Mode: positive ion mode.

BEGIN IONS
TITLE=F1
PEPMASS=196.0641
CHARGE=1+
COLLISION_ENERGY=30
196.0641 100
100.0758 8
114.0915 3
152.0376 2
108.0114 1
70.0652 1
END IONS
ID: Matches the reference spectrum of MES. Formula C6H13NO4S, ion [M+H]+, structure O=S(=O)(O)CCN1CCOCC1. Compound class: Oxazinanes. Retention time: 6.6 min.
Assigned peaks: 196.0641 = C6H14NO4S+ (precursor); 152.0376 = C4H10NO3S+; 114.0915 = C6H12NO+; 108.0114 = C2H6NO2S+; 100.0758 = C5H10NO+ methylene-morpholinium; 70.0652 = C4H8N+

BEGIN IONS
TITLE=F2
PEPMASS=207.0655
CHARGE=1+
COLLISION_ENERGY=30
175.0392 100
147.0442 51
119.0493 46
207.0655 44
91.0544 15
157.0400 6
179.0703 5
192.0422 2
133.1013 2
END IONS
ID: Composition C11H11O4+; not identified further. Likely class: Cinnamic acids and derivatives. Retention time: 6.6 min.
Assigned peaks: 207.0655 = C11H11O4+ (precursor); 179.0703 = C10H11O3+; 175.0392 = C10H7O3+; 147.0442 = C9H7O2+; 119.0493 = C8H7O+; 91.0544 = C7H7+

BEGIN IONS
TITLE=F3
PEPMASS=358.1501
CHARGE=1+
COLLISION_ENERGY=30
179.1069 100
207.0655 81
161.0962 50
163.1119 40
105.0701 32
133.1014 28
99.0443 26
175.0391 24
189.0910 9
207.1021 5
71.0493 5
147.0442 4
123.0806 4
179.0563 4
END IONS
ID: C16H24NO8+; most likely C16H20O8 as [M+NH4]+. No structure assigned. Retention time: 6.6 min.
Assigned peaks: 207.1021 = C12H15O3+; 207.0655 = C11H11O4+; 189.0910 = C12H13O2+; 179.1069 = C11H15O2+; 175.0391 = C10H7O3+; 163.1119 = C11H15O+; 161.0962 = C11H13O+; 147.0442 = C9H7O2+; 133.1014 = C10H13+; 123.0806 = C8H11O+; 105.0701 = C8H9+; 99.0443 = C5H7O2+; 71.0493 = C4H7O+

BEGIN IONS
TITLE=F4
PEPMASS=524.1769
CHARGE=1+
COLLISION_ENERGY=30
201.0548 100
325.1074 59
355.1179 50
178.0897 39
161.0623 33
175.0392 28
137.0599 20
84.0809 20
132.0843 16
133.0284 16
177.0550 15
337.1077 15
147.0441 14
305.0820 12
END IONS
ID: Composition C24H30NO12+; not identified further. Retention time: 6.7 min.
Assigned peaks: 355.1179 = C20H19O6+; 325.1074 = C19H17O5+; 201.0548 = C12H9O3+; 177.0550 = C10H9O3+; 175.0392 = C10H7O3+; 147.0441 = C9H7O2+; 137.0599 = C8H9O2+; 133.0284 = C8H5O2+

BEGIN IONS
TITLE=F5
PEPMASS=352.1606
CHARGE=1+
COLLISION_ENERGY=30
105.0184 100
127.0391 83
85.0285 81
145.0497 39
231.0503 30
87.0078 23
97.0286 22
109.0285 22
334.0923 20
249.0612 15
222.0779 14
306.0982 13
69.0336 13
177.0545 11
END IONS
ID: C14H26NO9+; most likely C14H22O9 as [M+NH4]+. No structure assigned. Retention time: 6.7 min.
Structure candidates for C14H22O9 [M+NH4]+, most likely first: CC(C)=CCOC1OC(COC(=O)CC(=O)O)C(O)C(O)C1O (in silico) 0.10; C=CC(C)(C)OC1OC(COC(=O)CC(=O)O)C(O)C(O)C1O (in silico) 0.04; none of these 0.86
Assigned peaks: 249.0612 = C9H13O8+; 177.0545 = C10H9O3+; 145.0497 = C6H9O4+; 127.0391 = C6H7O3+; 109.0285 = C6H5O2+; 105.0184 = C3H5O4+; 97.0286 = C5H5O2+; 87.0078 = C3H3O3+; 85.0285 = C4H5O2+; 69.0336 = C4H5O+

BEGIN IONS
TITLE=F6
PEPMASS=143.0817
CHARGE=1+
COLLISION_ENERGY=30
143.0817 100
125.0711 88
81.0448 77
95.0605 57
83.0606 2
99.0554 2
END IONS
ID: Composition C6H11N2O2+; not identified further. Retention time: 6.7 min.
Assigned peaks: 143.0817 = C6H11N2O2+ (precursor); 125.0711 = C6H9N2O+; 95.0605 = C5H7N2+; 81.0448 = C4H5N2+

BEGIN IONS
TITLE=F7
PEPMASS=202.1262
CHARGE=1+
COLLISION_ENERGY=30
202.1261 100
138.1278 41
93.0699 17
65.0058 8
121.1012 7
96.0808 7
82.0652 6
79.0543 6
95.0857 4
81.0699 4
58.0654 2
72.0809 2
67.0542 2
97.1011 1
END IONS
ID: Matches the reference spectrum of 9-methanesulfinylnonanenitrile. Formula C10H19NOS, ion [M+H]+, structure C(CCCCCCC#N)CS(C)=O. Class: Sulfoxides. Retention time: 6.7 min.
Assigned peaks: 202.1261 = C10H20NOS+ (precursor); 138.1278 = C9H16N+; 121.1012 = C9H13+; 96.0808 = C6H10N+; 95.0857 = C7H11+; 93.0699 = C7H9+; 82.0652 = C5H8N+; 81.0699 = C6H9+; 79.0543 = C6H7+

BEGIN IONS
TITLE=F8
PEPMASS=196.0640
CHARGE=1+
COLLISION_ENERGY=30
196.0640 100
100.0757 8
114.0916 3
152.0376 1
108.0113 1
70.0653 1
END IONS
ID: [M+H]+ of MES (C6H13NO4S); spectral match. O=S(=O)(O)CCN1CCOCC1. Compound class: Oxazinanes. Retention time: 6.7 min.
Assigned peaks: 196.0640 = C6H14NO4S+ (precursor); 152.0376 = C4H10NO3S+; 114.0916 = C6H12NO+; 108.0113 = C2H6NO2S+; 100.0757 = C5H10NO+ methylene-morpholinium; 70.0653 = C4H8N+

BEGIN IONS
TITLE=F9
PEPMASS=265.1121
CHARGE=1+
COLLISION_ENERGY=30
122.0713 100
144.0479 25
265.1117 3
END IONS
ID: Composition C12H17N4OS+; not identified further. Likely class: Diazines. Retention time: 6.7 min.
Assigned peaks: 265.1117 = C12H17N4OS+ (precursor); 144.0479 = C6H10NOS+; 122.0713 = C6H8N3+

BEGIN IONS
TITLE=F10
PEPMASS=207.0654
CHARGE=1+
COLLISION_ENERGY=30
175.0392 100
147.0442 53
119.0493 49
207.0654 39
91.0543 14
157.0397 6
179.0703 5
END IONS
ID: Composition C11H11O4+; not identified further. Likely class: Cinnamic acids and derivatives. Retention time: 6.7 min.
Assigned peaks: 207.0654 = C11H11O4+ (precursor); 179.0703 = C10H11O3+; 175.0392 = C10H7O3+; 147.0442 = C9H7O2+; 119.0493 = C8H7O+; 91.0543 = C7H7+

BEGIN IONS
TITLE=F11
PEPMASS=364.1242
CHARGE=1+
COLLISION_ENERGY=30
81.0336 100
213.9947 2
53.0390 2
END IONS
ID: Composition C14H22NO10+; not identified further. Likely class: Organooxygen compounds. Retention time: 6.7 min.
Assigned peaks: 81.0336 = C5H5O+

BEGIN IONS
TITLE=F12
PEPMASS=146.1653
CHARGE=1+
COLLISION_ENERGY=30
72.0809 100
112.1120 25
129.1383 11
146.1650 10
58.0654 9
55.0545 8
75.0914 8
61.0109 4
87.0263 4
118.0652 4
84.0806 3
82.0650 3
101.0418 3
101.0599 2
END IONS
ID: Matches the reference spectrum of spermidine. Formula C7H19N3, ion [M+H]+, structure NCCCCNCCCN. Belongs to Organonitrogen compounds. Retention time: 6.7 min.
Assigned peaks: 146.1650 = C7H20N3+ (precursor); 129.1383 = C7H17N2+; 75.0914 = C3H11N2+; 72.0809 = C4H10N+; 58.0654 = C3H8N+; 55.0545 = C4H7+

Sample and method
Organism or sample type: Arabidopsis thaliana
MS platform: Thermo Q Exactive HF hybrid Orbitrap
Method: HILIC amide, positive mode
Material: plant tissue
Title: Arabidopsis Nit1 knockout metabolomics
